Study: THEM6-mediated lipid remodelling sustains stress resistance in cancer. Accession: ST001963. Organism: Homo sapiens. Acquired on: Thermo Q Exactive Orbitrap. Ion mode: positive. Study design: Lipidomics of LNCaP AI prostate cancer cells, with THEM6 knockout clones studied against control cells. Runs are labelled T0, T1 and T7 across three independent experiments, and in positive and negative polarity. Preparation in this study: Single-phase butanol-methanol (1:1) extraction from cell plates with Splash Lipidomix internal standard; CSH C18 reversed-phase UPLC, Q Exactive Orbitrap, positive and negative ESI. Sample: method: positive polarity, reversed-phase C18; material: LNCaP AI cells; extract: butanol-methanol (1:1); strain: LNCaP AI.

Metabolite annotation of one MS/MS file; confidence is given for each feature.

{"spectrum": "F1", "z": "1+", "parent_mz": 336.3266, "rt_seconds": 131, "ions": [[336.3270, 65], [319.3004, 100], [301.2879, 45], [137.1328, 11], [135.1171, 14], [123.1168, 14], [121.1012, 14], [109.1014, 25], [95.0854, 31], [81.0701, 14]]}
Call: The ion is C22H42NO+.
Assigned peaks: 81.0701 = C6H9+; 95.0854 = C7H11+; 109.1014 = C8H13+; 121.1012 = C9H13+; 123.1168 = C9H15+; 135.1171 = C10H15+; 137.1328 = C10H17+; 319.3004 = C22H39O+ (NH3 lost); 336.3270 = C22H42NO+ precursor

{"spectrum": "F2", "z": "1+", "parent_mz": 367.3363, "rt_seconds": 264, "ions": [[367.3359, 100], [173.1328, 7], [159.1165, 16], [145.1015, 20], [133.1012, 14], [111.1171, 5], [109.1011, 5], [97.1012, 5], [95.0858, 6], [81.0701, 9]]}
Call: The ion is C27H43+. Class: Steroids and steroid derivatives.
Assigned peaks: 81.0701 = C6H9+; 95.0858 = C7H11+; 97.1012 = C7H13+; 109.1011 = C8H13+; 111.1171 = C8H15+; 133.1012 = C10H13+; 145.1015 = C11H13+; 159.1165 = C12H15+; 173.1328 = C13H17+; 367.3359 = C27H43+ precursor

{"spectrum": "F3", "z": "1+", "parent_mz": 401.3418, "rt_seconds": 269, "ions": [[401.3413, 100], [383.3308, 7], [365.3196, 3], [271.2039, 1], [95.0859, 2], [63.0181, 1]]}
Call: The ion is C27H45O2+.
Assigned peaks: 95.0859 = C7H11+; 365.3196 = C27H41+ (2 H2O lost); 383.3308 = C27H43O+ (H2O lost); 401.3413 = C27H45O2+ precursor

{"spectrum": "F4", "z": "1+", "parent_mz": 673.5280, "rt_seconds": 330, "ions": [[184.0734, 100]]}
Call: sphingomyelin; SM 32:2;O2; C37H73N2O6P; [M+H]+.
Assigned peaks: 184.0734 = C5H15NO4P+

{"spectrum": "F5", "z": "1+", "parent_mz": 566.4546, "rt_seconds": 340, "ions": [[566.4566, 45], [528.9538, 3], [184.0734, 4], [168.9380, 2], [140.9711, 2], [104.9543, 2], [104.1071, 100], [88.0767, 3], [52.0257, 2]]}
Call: The ion is C30H65NO6P+. Class: Glycerophospholipids.
Assigned peaks: 104.1071 = C5H14NO+; 566.4566 = C30H65NO6P+ precursor

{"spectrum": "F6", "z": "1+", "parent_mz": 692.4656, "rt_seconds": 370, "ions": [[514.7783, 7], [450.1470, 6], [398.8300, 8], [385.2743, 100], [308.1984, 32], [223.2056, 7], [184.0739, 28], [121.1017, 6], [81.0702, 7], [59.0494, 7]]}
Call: The ion is C39H67NO7P+. Class: Glycerophospholipids.
Assigned peaks: 59.0494 = C3H7O+; 81.0702 = C6H9+; 121.1017 = C9H13+; 184.0739 = C5H15NO4P+; 223.2056 = C15H27O+; 308.1984 = C14H31NO4P+; 385.2743 = C25H37O3+

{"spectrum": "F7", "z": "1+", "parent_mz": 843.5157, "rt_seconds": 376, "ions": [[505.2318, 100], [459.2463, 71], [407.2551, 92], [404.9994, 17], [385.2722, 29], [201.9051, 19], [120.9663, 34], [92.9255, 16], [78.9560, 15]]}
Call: Likely formula C46H77O10P ([M+Na]+, ion C46H77NaO10P+).
Assigned peaks: 505.2318 = C25H39NaO7P+

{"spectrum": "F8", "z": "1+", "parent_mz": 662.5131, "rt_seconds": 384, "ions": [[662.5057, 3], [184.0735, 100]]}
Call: Likely formula C36H72NO7P ([M+H]+, ion C36H73NO7P+). Class: Glycerophospholipids.
Assigned peaks: 184.0735 = C5H15NO4P+; 662.5057 = C36H73NO7P+ precursor

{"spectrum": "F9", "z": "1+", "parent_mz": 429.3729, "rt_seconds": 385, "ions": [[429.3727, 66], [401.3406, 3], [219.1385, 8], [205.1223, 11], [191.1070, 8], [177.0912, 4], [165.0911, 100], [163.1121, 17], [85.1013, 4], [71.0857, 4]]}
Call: The ion is C29H49O2+. Class: Prenol lipids.
Assigned peaks: 85.1013 = C6H13+; 163.1121 = C11H15O+; 165.0911 = C10H13O2+; 191.1070 = C12H15O2+; 205.1223 = C13H17O2+; 219.1385 = C14H19O2+; 429.3727 = C29H49O2+ precursor

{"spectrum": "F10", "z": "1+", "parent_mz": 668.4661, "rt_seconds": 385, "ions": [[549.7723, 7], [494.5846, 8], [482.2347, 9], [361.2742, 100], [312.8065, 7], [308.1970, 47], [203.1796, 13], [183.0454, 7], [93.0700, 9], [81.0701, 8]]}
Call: The ion is C37H67NO7P+. Class: Glycerophospholipids.
Assigned peaks: 81.0701 = C6H9+; 93.0700 = C7H9+; 203.1796 = C15H23+; 361.2742 = C23H37O3+

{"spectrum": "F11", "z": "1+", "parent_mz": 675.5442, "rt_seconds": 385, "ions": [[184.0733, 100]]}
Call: Likely formula C37H75N2O6P ([M+H]+, ion C37H76N2O6P+).
Assigned peaks: 184.0733 = C5H15NO4P+

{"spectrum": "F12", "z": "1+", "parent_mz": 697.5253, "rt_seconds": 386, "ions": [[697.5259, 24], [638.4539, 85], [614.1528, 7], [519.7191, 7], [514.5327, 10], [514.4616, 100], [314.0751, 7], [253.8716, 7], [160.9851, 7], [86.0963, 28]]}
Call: [M+Na]+ of SM 32:1;O2, C37H75N2O6P.
Assigned peaks: 86.0963 = C5H12N+; 514.5327 = C34H69NNa+; 638.4539 = C34H66NNaO6P+ (C3H9N lost); 697.5259 = C37H75N2NaO6P+ precursor
